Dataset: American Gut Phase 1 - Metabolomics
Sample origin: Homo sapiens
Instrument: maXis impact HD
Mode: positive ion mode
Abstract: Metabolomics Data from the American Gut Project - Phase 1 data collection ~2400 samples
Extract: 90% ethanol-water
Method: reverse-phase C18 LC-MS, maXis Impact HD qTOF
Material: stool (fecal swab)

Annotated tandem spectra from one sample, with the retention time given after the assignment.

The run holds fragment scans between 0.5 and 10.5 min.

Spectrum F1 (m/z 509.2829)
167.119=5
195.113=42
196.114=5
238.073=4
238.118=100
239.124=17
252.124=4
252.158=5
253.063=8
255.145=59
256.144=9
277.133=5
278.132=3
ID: Composition C22H37N8O6+; not identified further. Retention 2.2 min.
Fragment ions: 277.133 C18H17N2O+ | 256.144 C15H18N3O+ | 255.145 C11H19N4O3+ | 252.158 C14H22NO3+ | 238.118 C11H16N3O3+ | 238.073 C12H8N5O+

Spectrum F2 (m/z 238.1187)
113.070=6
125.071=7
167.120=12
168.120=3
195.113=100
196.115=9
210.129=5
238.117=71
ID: Composition C11H16N3O3+; not identified further. Another ion of the same compound would help confirm this. Retention 2.0 min.
Fragment ions: 238.117 precursor | 195.113 C10H15N2O2+ loss of HNCO | 125.071 C6H9N2O+ | 113.070 C5H9N2O+

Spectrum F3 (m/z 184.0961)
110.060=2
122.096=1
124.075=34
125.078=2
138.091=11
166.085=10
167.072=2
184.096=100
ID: C9H14NO3+; most likely C9H13NO3 as [M+H]+. No structure assigned. Retention 2.8 min.
Ranked candidates for C9H13NO3 [M+H]+: CC1(C)OC(=O)C2C(=O)NCCC21 (7%) | O=C(O)CC12CCCN1C(=O)CC2 (in silico) (4%) | other (89%)
Fragment ions: 184.096 precursor | 166.085 C9H12NO2+ loss of H2O | 138.091 C8H12NO+ loss of CH2O2 | 124.075 C7H10NO+ loss of C2H4O2 | 110.060 C6H8NO+ loss of C3H6O2

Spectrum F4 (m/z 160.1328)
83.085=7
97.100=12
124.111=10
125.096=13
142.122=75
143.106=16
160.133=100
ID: C8H17NO2, seen as [M+H]+. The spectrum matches Pregabalin, C(N)C(CC(=O)O)CC(C)C (MSI level 2). Belongs to Organic acids and derivatives / Carboxylic acids and derivatives. Retention 2.4 min.
Fragment ions: 160.133 precursor | 143.106 C8H15O2+ loss of NH3 | 142.122 C8H16NO+ loss of H2O | 125.096 C8H13O+ loss of H2O + NH3 | 124.111 C8H14N+ loss of 2 H2O | 97.100 C7H13+ loss of CH5NO2 | 83.085 C6H11+ loss of C2H7NO2

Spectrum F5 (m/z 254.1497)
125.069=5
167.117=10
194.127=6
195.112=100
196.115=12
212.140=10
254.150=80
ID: C12H20N3O3+; most likely C12H19N3O3 as [M+H]+. No structure assigned. Class: Carboxylic acids and derivatives. Retention 2.3 min.
Ranked candidates for C12H19N3O3 [M+H]+: CC(=O)NCCCC1NC(=O)C2CCCN2C1=O (in silico) (22%) | other (78%)
Fragment ions: 254.150 precursor | 195.112 C10H15N2O2+ loss of C2H5NO | 167.117 C9H15N2O+ loss of C3H5NO2

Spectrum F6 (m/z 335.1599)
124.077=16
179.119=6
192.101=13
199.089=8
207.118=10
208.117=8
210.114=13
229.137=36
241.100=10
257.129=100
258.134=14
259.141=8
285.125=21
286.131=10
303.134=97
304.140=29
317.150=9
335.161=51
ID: C17H23N2O5+; most likely C17H22N2O5 as [M+H]+. No structure assigned. Retention 3.6 min.
Fragment ions: 335.161 precursor | 317.150 C17H21N2O4+ loss of H2O | 304.140 C16H20N2O4+• | 303.134 C16H19N2O4+ loss of CH4O | 257.129 C15H17N2O2+ loss of C2H6O3 | 210.114 C14H14N2+• | 208.117 C8H18NO5+ | 192.101 C11H14NO2+

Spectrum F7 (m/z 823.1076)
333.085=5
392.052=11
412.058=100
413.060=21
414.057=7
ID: Composition C34H25F6N6O8S2+; not identified further. Class: Azoles. Retention 4.7 min.

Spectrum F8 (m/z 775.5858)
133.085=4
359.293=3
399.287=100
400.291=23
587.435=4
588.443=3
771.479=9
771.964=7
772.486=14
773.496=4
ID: Composition C48H80NaO6+; not identified further. Retention 6.4 min.

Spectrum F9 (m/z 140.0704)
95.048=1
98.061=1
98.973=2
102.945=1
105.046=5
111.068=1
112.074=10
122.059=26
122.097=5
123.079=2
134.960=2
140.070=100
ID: C7H10NO2+; most likely C7H9NO2 as [M+H]+. No structure assigned. Retention 3.1 min.
Ranked candidates for C7H9NO2 [M+H]+: deferiprone, Cc1c(O)c(=O)ccn1C (29%) | Dimethyl-3-hydroxypyrid-4-one, CC1=CN=C(C)C(O)C1=O (3%) | other (68%)
Fragment ions: 140.070 precursor | 122.059 C7H8NO+ loss of H2O | 95.048 C6H7O+ loss of CH3NO

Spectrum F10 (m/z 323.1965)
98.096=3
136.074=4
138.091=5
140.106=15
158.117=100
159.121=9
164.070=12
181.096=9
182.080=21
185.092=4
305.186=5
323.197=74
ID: Best ion formula, uncertain: C17H27N2O4+. Retention 2.6 min.
Fragment ions: 323.197 precursor | 305.186 C17H25N2O3+ loss of H2O | 185.092 C8H13N2O3+ | 182.080 C9H12NO3+ | 181.096 C9H13N2O2+ | 164.070 C9H10NO2+ | 158.117 C8H16NO2+ | 140.106 C8H14NO+ | 138.091 C8H12NO+

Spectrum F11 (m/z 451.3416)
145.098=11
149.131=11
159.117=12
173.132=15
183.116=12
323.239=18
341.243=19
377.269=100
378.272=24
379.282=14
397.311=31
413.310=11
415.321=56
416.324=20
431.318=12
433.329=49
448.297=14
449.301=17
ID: Composition C27H47O5+; not identified further. Retention 4.2 min.
Fragment ions: 433.329 C27H45O4+ loss of H2O | 415.321 C27H43O3+ loss of 2 H2O | 379.282 C23H39O4+ loss of C4H8O | 377.269 C23H37O4+ loss of C4H10O | 183.116 C14H15+ | 173.132 C13H17+ | 149.131 C11H17+

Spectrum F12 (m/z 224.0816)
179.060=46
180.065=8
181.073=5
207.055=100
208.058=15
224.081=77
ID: Best structure, with high confidence: phenazine-1-carboxamide, NC(=O)c1cccc2nc3ccccc3nc12 (C13H9N3O, [M+H]+). Class: Diazanaphthalenes. Retention 3.8 min.
Ranked candidates for C13H9N3O [M+H]+: phenazine-1-carboxamide, NC(=O)c1cccc2nc3ccccc3nc12 (92%) | other (8%)
Fragment ions: 224.081 precursor | 207.055 C13H7N2O+ loss of NH3 | 179.060 C12H7N2+ loss of CH3NO

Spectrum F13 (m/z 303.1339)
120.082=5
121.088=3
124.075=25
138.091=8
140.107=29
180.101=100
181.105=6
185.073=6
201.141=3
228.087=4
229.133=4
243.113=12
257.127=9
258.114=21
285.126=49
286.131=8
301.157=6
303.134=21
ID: Composition C16H19N2O4+; not identified further. Retention 3.3 min.
Fragment ions: 303.134 precursor | 257.127 C15H17N2O2+ loss of CH2O2 | 243.113 C14H15N2O2+ loss of C2H4O2 | 180.101 C10H14NO2+ | 140.107 C8H14NO+ | 138.091 C8H12NO+ | 124.075 C7H10NO+

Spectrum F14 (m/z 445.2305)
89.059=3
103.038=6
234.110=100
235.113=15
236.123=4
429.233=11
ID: Composition C22H34N2NaO6+; not identified further. Retention 2.9 min.
Fragment ions: 234.110 C11H17NNaO3+ | 103.038 C4H7O3+

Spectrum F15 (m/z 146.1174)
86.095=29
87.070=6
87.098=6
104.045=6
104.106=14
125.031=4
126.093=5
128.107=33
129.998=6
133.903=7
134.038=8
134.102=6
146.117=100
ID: Composition C7H16NO2+; not identified further. Retention 2.0 min.
Fragment ions: 146.117 precursor | 128.107 C7H14NO+ loss of H2O | 104.106 C5H14NO+ loss of C2H2O | 86.095 C5H12N+ loss of C2H4O2

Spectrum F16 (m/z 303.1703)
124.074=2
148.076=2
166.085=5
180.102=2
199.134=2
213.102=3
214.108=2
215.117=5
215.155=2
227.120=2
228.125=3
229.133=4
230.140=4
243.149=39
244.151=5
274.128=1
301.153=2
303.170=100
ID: Composition C17H23N2O3+; not identified further. Class: Tetrapyrroles and derivatives. Retention 4.5 min.
Fragment ions: 303.170 precursor | 243.149 C15H19N2O+ loss of C2H4O2 | 229.133 C14H17N2O+ loss of C3H6O2 | 215.117 C13H15N2O+ loss of C4H8O2 | 213.102 C13H13N2O+ loss of C4H10O2 | 180.102 C10H14NO2+ | 166.085 C9H12NO2+ | 148.076 C9H10NO+

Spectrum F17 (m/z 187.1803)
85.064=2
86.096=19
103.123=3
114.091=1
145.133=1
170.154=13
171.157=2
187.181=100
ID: C10H23N2O+; most likely C10H22N2O as [M+H]+. No structure assigned. Retention 2.4 min.
Ranked candidates for C10H22N2O [M+H]+: C5:0 Cadaverine, CCCCC(=O)NCCCCCN (in silico) (6%) | N-(5-aminopentyl)-3-methylbutanamide, CC(C)CC(=O)NCCCCCN (in silico) (5%) | other (89%)
Fragment ions: 187.181 precursor | 170.154 C10H20NO+ loss of NH3 | 103.123 C5H15N2+ loss of C5H8O | 86.096 C5H12N+ | 85.064 C5H9O+

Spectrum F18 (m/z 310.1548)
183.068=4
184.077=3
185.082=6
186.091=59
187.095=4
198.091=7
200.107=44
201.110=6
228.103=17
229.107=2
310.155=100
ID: C18H20N3O2+; most likely C18H19N3O2 as [M+H]+. No structure assigned. Class: Indoles and derivatives. Retention 2.8 min.
Ranked candidates for C18H19N3O2 [M+H]+: Cc1nccn1CC1CCc2c(c3cccc(O)c3n2C)C1=O (27%) | Cc1nccn1CC1CCc2c(c3ccc(O)cc3n2C)C1=O (13%) | Cc1nccn1CC1CCc2c(c3cc(O)ccc3n2C)C1=O (10%) | other (50%)
Fragment ions: 310.155 precursor | 200.107 C13H14NO+ | 198.091 C13H12NO+ | 186.091 C12H12NO+

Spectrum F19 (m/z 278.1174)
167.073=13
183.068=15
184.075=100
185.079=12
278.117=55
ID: Ion C18H16NO2+; neutral C18H15NO2, RDBE 12; structure open. Retention 2.8 min.
Fragment ions: 278.117 precursor | 184.075 C12H10NO+ loss of C6H6O | 183.068 C12H9NO+• | 167.073 C12H9N+•

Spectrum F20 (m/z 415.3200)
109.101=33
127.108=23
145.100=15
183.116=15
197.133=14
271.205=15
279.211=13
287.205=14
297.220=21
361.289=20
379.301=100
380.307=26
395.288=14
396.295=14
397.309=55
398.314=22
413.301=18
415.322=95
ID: Composition C27H43O3+; not identified further. Class: Steroids and steroid derivatives. Retention 4.7 min.
Ranked candidates for C27H44O4 [M+H-H2O]+: Calcitetrol, C=C1C(=CC=C2CCCC3(C)C2CCC3C(C)CCC(O)C(C)(C)O)CC(O)CC1O (10%) | other (90%)
Fragment ions: 415.322 precursor | 397.309 C27H41O2+ loss of H2O | 380.307 C27H40O+• | 379.301 C27H39O+ loss of 2 H2O | 361.289 C27H37+ loss of 3 H2O | 297.220 C21H29O+ | 271.205 C19H27O+ | 183.116 C14H15+ | 145.100 C11H13+ | 109.101 C8H13+

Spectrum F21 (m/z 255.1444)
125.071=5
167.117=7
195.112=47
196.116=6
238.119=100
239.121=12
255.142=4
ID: C11H19N4O3+; most likely C11H18N4O3 as [M+H]+. No structure assigned. Retention 2.0 min.
Ranked candidates for C11H18N4O3 [M+H]+: NC(=O)NCCCC1NC(=O)C2CCCN2C1=O (in silico) (22%) | other (78%)
Fragment ions: 255.142 precursor | 238.119 C11H16N3O3+ loss of NH3 | 195.112 C10H15N2O2+ loss of CH4N2O | 167.117 C9H15N2O+ loss of C2H4N2O2 | 125.071 C6H9N2O+

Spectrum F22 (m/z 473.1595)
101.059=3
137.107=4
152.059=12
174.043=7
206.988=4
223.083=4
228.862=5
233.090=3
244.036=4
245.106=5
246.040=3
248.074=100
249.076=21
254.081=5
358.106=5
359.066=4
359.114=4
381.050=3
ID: Composition C16H22N10NaO6+; not identified further. Class: Imidazopyrimidines. Retention 0.8 min.
